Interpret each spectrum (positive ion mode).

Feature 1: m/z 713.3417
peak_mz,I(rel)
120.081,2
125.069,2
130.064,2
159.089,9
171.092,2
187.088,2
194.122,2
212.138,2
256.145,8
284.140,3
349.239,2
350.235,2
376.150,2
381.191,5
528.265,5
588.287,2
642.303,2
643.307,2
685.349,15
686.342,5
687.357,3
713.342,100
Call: Likely formula C37H44N8O7 ([M+H]+, ion C37H45N8O7+). Class: Carboxylic acids and derivatives. Confidence 0.94. Elutes at 236 s.
Annotated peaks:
713.342 C37H45N8O7+ precursor
685.349 C36H45N8O6+
642.303 C34H40N7O6+
588.287 C31H38N7O5+
350.235 C21H28N5+
212.138 C10H18N3O2+
171.092 C11H11N2+
130.064 C9H8N+
120.081 C8H10N+
Candidates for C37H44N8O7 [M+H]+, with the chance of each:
CC1NC(=O)CNC(=O)CNC(=O)C(Cc2ccccc2)NC(=O)C(Cc2c[nH]c3ccccc23)NC(=O)C2CCCN2C(=O)C2CCCN2C1=O (in silico), p=0.21
other, p=0.79

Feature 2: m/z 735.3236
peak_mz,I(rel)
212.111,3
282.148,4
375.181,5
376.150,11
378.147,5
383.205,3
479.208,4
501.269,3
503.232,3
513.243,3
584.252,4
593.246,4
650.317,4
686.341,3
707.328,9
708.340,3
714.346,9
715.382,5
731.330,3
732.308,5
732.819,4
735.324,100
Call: Likely formula C37H44N8O7 ([M+Na]+, ion C37H44N8NaO7+). Class: Carboxylic acids and derivatives. This ion alone may not settle the call. Confidence 0.93. Elutes at 236 s.
Annotated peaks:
735.324 C37H44N8NaO7+ precursor
707.328 C36H44N8NaO6+

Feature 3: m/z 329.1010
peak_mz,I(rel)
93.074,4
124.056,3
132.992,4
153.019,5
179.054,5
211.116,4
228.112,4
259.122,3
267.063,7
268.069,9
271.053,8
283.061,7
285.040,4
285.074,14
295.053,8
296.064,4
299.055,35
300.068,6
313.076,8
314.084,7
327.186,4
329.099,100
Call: Likely formula C18H16O6 ([M+H]+, ion C18H17O6+). Class: Flavonoids. Confidence 0.90. Elutes at 242 s.
Annotated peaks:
329.099 C18H17O6+ precursor
299.055 C16H11O6+
285.074 C16H13O5+
285.040 C15H9O6+
283.061 C16H11O5+
267.063 C16H11O4+
179.054 C6H11O6+
153.019 C7H5O4+
Candidates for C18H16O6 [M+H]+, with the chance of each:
4'-Hydroxy-5,6,7-trimethoxyflavone, COc1cc2oc(-c3ccc(O)cc3)cc(=O)c2c(OC)c1OC, p=0.33
6-hydroxy-2-(2,3,4-trimethoxyphenyl)chromen-4-one, COc1ccc(-c2cc(=O)c3cc(O)ccc3o2)c(OC)c1OC, p=0.07
2-(4-hydroxyphenyl)-6,7,8-trimethoxychromen-4-one, COc1cc2c(=O)cc(-c3ccc(O)cc3)oc2c(OC)c1OC, p=0.05
6-hydroxy-2-(3,4,5-trimethoxyphenyl)chromen-4-one, COc1cc(-c2cc(=O)c3cc(O)ccc3o2)cc(OC)c1OC, p=0.05
7-hydroxy-2-(2,3,4-trimethoxyphenyl)chromen-4-one, COc1ccc(-c2cc(=O)c3ccc(O)cc3o2)c(OC)c1OC, p=0.05
other, p=0.45

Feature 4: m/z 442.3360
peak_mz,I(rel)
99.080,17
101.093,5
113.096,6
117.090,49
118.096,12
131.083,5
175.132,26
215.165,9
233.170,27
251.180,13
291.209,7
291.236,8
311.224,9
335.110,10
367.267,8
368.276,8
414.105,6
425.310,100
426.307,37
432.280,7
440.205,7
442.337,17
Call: Ion formula C21H48NO8+; adduct and structure open. Class: Organooxygen compounds. Confidence 0.98. Elutes at 252 s.
Annotated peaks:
442.337 C21H48NO8+ precursor
426.307 C20H44NO8+
425.310 C21H45O8+
367.267 C18H39O7+
215.165 C12H23O3+
175.132 C9H19O3+
117.090 C6H13O2+
113.096 C7H13O+
99.080 C6H11O+

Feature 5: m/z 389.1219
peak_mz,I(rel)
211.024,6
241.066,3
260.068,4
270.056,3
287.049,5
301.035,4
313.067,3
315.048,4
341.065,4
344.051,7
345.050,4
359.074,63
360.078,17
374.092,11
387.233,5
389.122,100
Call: Likely formula C20H20O8 ([M+H]+, ion C20H21O8+). Class: Flavonoids. Confidence 0.95. Elutes at 273 s.
Annotated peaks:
389.122 C20H21O8+ precursor
359.074 C18H15O8+
341.065 C18H13O7+
315.048 C16H11O7+
301.035 C15H9O7+
211.024 C9H7O6+

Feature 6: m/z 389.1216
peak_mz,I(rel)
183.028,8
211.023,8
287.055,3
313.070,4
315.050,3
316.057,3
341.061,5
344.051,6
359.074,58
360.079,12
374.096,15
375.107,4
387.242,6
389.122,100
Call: Likely formula C20H20O8 ([M+H]+, ion C20H21O8+). Class: Flavonoids. Confidence 0.96. Elutes at 274 s.
Annotated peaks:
389.122 C20H21O8+ precursor
375.107 C19H19O8+
359.074 C18H15O8+
315.050 C16H11O7+
313.070 C17H13O6+
287.055 C15H11O6+
211.023 C9H7O6+
183.028 C8H7O5+

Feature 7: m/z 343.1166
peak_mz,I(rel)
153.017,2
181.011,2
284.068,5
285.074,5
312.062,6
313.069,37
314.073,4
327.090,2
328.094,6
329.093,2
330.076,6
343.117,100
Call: [M+H]+ of C19H18O6. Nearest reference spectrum 6-Demethoxytangeretin, COc1ccc(-c2cc(=O)c3c(OC)cc(OC)c(OC)c3o2)cc1; the fit is partial, so an isomer is as likely. Class: Flavonoids. Elutes at 292 s.
Annotated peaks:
343.117 C19H19O6+ precursor
313.069 C17H13O6+
285.074 C16H13O5+
153.017 C7H5O4+

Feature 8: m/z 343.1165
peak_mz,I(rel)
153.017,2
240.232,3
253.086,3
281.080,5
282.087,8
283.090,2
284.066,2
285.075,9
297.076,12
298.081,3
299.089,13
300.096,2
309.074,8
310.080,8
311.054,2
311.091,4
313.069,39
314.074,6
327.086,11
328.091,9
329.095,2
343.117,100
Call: Neutral formula C19H18O6 ([M+H]+); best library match Scutellarein tetramethyl ether, SMILES COc1ccc(-c2cc(=O)c3c(OC)c(OC)c(OC)cc3o2)cc1. (Flavonoids). Elutes at 316 s.
Annotated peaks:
343.117 C19H19O6+ precursor
327.086 C18H15O6+
313.069 C17H13O6+
311.091 C18H15O5+
309.074 C18H13O5+
299.089 C17H15O5+
297.076 C17H13O5+
285.075 C16H13O5+
281.080 C17H13O4+
253.086 C16H13O3+
153.017 C7H5O4+

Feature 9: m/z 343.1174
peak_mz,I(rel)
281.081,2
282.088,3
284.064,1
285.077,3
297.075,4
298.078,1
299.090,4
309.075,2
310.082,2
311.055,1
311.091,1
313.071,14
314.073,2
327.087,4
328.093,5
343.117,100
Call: [M+H]+ of Scutellarein tetramethyl ether (C19H18O6); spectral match. O=c1cc(-c2ccc(OC)cc2)oc2cc(OC)c(OC)c(OC)c12 The spectrum does not separate it from 7,3',4',5'-tetramethoxyflavone (COc1ccc2c(=O)cc(-c3cc(OC)c(OC)c(OC)c3)oc2c1). Class: Phenylpropanoids and polyketides > Flavonoids. Elutes at 319 s.
Annotated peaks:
343.117 C19H19O6+ precursor
327.087 C18H15O6+
313.071 C17H13O6+
311.091 C18H15O5+
309.075 C18H13O5+
299.090 C17H15O5+
297.075 C17H13O5+
285.077 C16H13O5+
281.081 C17H13O4+

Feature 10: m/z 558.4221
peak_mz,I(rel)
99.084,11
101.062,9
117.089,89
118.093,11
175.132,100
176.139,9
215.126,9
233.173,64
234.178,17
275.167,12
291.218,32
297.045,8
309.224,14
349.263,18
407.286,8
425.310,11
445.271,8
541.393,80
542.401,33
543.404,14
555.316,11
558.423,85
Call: Ion formula C27H60NO10+; adduct and structure open. Confidence 0.97. Elutes at 319 s.
Annotated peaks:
558.423 C27H60NO10+ precursor
541.393 C27H57O10+
425.310 C21H45O8+
309.224 C15H33O6+
233.173 C12H25O4+
215.126 C11H19O4+
175.132 C9H19O3+

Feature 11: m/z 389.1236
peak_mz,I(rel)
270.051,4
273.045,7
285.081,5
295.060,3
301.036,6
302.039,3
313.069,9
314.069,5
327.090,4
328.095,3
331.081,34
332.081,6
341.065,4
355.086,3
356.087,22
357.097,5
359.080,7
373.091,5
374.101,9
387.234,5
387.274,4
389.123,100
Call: Artemetin, COc1ccc(-c2oc3cc(OC)c(OC)c(O)c3c(=O)c2OC)cc1OC or a close isomer (C20H20O8, [M+H]+). Class: Flavonoids. Confidence 0.95. Elutes at 320 s.
Annotated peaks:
389.123 C20H21O8+ precursor
373.091 C19H17O8+
357.097 C19H17O7+
341.065 C18H13O7+
331.081 C17H15O7+
313.069 C17H13O6+
295.060 C17H11O5+
Candidates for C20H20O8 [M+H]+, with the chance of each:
Artemetin, COc1ccc(-c2oc3cc(OC)c(OC)c(O)c3c(=O)c2OC)cc1OC, p=0.21
other, p=0.79

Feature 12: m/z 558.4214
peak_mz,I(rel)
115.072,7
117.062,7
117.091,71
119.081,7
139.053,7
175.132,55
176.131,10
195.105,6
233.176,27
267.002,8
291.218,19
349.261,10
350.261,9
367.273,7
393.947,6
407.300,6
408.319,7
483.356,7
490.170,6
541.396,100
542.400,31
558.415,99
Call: Ion formula C27H60NO10+; adduct and structure open. Confidence 0.97. Elutes at 321 s.
Annotated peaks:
558.415 C27H60NO10+ precursor
541.396 C27H57O10+
175.132 C9H19O3+
139.053 C11H7+
117.091 C6H13O2+

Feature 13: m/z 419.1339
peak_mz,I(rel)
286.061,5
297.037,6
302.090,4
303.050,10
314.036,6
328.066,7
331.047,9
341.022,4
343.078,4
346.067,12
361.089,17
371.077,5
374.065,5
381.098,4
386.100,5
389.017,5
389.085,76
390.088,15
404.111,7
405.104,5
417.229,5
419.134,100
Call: Likely formula C21H22O9 ([M+H]+, ion C21H23O9+). Class: Flavonoids. Confidence 0.93. Elutes at 340 s.
Annotated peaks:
419.134 C21H23O9+ precursor
389.085 C19H17O9+
371.077 C19H15O8+
361.089 C18H17O8+
343.078 C18H15O7+
303.050 C15H11O7+
Candidates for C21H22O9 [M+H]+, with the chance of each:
7-Hydroxy-3,3',4',5,6,8-hexamethoxyflavone, COc1ccc(-c2oc3c(OC)c(O)c(OC)c(OC)c3c(=O)c2OC)cc1OC, p=0.06
6-Hydroxy-3,3',4',5,7,8-hexamethoxyflavone, COc1ccc(-c2oc3c(OC)c(OC)c(O)c(OC)c3c(=O)c2OC)cc1OC, p=0.06
other, p=0.88

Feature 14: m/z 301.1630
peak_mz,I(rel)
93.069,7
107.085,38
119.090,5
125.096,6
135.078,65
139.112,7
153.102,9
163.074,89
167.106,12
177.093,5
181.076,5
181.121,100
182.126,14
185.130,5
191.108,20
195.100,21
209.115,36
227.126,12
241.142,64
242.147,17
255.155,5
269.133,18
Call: Likely formula C15H24O6 ([M+H]+, ion C15H25O6+). Confidence 0.95. Elutes at 340 s.
Annotated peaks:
241.142 C13H21O4+
227.126 C12H19O4+
209.115 C12H17O3+
195.100 C11H15O3+
181.121 C11H17O2+
167.106 C10H15O2+
163.074 C10H11O2+
139.112 C9H15O+
125.096 C8H13O+
107.085 C8H11+
93.069 C7H9+

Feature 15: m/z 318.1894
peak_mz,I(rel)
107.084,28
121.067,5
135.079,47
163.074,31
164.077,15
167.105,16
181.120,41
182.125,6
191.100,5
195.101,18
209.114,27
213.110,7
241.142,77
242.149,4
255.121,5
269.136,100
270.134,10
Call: Likely formula C15H24O6 ([M+NH4]+, ion C15H28NO6+). Confidence 0.93. Elutes at 340 s.
Annotated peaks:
270.134 C13H20NO5+
269.136 C14H21O5+
255.121 C13H19O5+
241.142 C13H21O4+
213.110 C11H17O4+
181.120 C11H17O2+
167.105 C10H15O2+
163.074 C10H11O2+
135.079 C9H11O+
107.084 C8H11+

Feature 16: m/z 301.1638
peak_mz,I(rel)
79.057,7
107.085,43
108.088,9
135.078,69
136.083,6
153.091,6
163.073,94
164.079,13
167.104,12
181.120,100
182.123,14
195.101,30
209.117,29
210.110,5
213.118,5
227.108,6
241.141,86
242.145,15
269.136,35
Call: Likely formula C15H24O6 ([M+H]+, ion C15H25O6+). Confidence 0.96. Elutes at 342 s.
Annotated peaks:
269.136 C14H21O5+
241.141 C13H21O4+
209.117 C12H17O3+
195.101 C11H15O3+
181.120 C11H17O2+
153.091 C9H13O2+
107.085 C8H11+

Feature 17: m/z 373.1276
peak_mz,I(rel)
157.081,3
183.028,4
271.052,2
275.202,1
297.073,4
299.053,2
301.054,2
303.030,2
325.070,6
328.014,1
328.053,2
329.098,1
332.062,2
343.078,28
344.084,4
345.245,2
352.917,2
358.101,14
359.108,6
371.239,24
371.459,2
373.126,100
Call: Likely formula C20H20O7 ([M+H]+, ion C20H21O7+). Class: Flavonoids. Confidence 0.98. Elutes at 344 s.
Annotated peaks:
373.126 C20H21O7+ precursor
359.108 C19H19O7+
343.078 C18H15O7+
329.098 C18H17O6+
325.070 C18H13O6+
299.053 C16H11O6+
297.073 C17H13O5+
183.028 C8H7O5+
Candidates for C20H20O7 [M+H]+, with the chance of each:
Tangeritin, COc1ccc(-c2cc(=O)c3c(OC)c(OC)c(OC)c(OC)c3o2)cc1, p=0.10
Auranetin, COc1ccc(-c2oc3c(OC)c(OC)c(OC)cc3c(=O)c2OC)cc1, p=0.06
other, p=0.84

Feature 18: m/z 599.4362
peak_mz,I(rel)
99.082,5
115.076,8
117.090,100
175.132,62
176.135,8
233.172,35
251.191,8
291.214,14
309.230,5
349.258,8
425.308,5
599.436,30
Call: PPG (10), CC(O)COC(C)COC(C)COC(C)COC(C)COC(C)COC(C)COC(C)COC(C)COC(C)CO or a close isomer (C30H62O11, [M+H]+). Class: Organooxygen compounds. Confidence 0.94. Elutes at 351 s.
Annotated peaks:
599.436 C30H63O11+ precursor
425.308 C21H45O8+
349.258 C18H37O6+
291.214 C15H31O5+
175.132 C9H19O3+
117.090 C6H13O2+
115.076 C6H11O2+
Candidates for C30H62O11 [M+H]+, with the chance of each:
PPG (10), CC(O)COC(C)COC(C)COC(C)COC(C)COC(C)COC(C)COC(C)COC(C)COC(C)CO, p=0.43
CC(O)COC(C)COC(C)COC(C)COC(C)COCC(C)OCC(C)OCC(C)OCC(C)OCC(C)O, p=0.13
other, p=0.44

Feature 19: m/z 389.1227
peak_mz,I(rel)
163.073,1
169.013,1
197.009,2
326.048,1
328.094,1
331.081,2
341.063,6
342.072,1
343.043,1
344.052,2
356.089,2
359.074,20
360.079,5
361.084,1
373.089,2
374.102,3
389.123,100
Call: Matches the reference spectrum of 5-Demethylnobiletin. Formula C20H20O8, ion [M+H]+, structure COc1ccc(-c2cc(=O)c3c(O)c(OC)c(OC)c(OC)c3o2)cc1OC. (Phenylpropanoids and polyketides / Flavonoids). Elutes at 361 s.
Annotated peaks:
389.123 C20H21O8+ precursor
373.089 C19H17O8+
359.074 C18H15O8+
341.063 C18H13O7+
331.081 C17H15O7+
197.009 C8H5O6+
169.013 C7H5O5+

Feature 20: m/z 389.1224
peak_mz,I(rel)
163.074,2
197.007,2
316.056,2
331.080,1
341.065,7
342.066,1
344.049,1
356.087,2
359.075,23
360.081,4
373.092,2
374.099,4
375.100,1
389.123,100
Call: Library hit: 5-Demethylnobiletin; C20H20O8; [M+H]+; COc1ccc(-c2cc(=O)c3c(O)c(OC)c(OC)c(OC)c3o2)cc1OC. Belongs to Phenylpropanoids and polyketides > Flavonoids. Elutes at 362 s.
Annotated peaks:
389.123 C20H21O8+ precursor
373.092 C19H17O8+
359.075 C18H15O8+
341.065 C18H13O7+
331.080 C17H15O7+
197.007 C8H5O6+
163.074 C10H11O2+

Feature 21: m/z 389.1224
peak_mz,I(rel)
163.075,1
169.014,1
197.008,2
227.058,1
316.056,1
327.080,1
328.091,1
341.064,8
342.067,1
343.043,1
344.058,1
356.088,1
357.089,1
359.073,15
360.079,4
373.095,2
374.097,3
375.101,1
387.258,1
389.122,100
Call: C20H20O8, seen as [M+H]+. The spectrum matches 5-Demethylnobiletin, COc1ccc(-c2cc(=O)c3c(O)c(OC)c(OC)c(OC)c3o2)cc1OC (MSI level 2). Stereochemistry is not determined. (Phenylpropanoids and polyketides > Flavonoids). Elutes at 363 s.
Annotated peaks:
389.122 C20H21O8+ precursor
359.073 C18H15O8+
341.064 C18H13O7+
197.008 C8H5O6+
163.075 C10H11O2+

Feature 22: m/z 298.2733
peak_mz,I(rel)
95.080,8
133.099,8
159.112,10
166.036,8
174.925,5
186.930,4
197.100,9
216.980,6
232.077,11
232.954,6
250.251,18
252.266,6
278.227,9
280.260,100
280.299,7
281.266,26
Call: Ion formula C18H36NO2+; adduct and structure open. Confidence 0.99. Elutes at 373 s.
Annotated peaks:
280.260 C18H34NO+
252.266 C17H34N+
250.251 C17H32N+

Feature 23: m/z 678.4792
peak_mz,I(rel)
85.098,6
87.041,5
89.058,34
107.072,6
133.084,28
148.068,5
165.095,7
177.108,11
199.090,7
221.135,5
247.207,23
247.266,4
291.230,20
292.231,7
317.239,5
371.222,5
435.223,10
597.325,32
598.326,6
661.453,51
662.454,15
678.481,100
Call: Likely formula C35H64O11 ([M+NH4]+, ion C35H68NO11+). Confidence 0.93. Elutes at 488 s.
Annotated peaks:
678.481 C35H68NO11+ precursor
661.453 C35H65O11+
435.223 C20H35O10+
371.222 C23H31O4+
291.230 C19H31O2+
247.207 C17H27O+
89.058 C4H9O2+
Candidates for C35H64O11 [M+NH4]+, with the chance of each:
CCCCCCCCCc1ccc(OCCOCCOCCOCCOCCOCCOCCOCCOCCOCCO)cc1, p=0.35
CCCCCCCCCc1ccccc1OCCOCCOCCOCCOCCOCCOCCOCCOCCOCCO, p=0.10
other, p=0.55

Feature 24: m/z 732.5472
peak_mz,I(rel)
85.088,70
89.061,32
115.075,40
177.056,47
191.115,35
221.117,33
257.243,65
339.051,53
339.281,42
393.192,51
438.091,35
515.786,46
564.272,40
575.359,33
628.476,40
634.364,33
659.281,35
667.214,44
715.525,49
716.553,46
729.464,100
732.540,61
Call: No confident match or formula. Elutes at 503 s.

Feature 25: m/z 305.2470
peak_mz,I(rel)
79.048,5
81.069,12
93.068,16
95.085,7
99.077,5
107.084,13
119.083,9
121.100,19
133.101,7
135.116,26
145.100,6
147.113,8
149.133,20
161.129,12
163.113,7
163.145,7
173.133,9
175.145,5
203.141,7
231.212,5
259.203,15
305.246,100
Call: Ion formula C20H33O2+; adduct and structure open. Confidence 0.99. Elutes at 526 s.
Annotated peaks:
305.246 C20H33O2+ precursor
259.203 C18H27O+
231.212 C17H27+
203.141 C14H19O+
173.133 C13H17+
149.133 C11H17+
145.100 C11H13+
135.116 C10H15+
133.101 C10H13+
121.100 C9H13+
95.085 C7H11+
81.069 C6H9+

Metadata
Species: Citrus sinensis
Acquired on: maXis 4G
Preparation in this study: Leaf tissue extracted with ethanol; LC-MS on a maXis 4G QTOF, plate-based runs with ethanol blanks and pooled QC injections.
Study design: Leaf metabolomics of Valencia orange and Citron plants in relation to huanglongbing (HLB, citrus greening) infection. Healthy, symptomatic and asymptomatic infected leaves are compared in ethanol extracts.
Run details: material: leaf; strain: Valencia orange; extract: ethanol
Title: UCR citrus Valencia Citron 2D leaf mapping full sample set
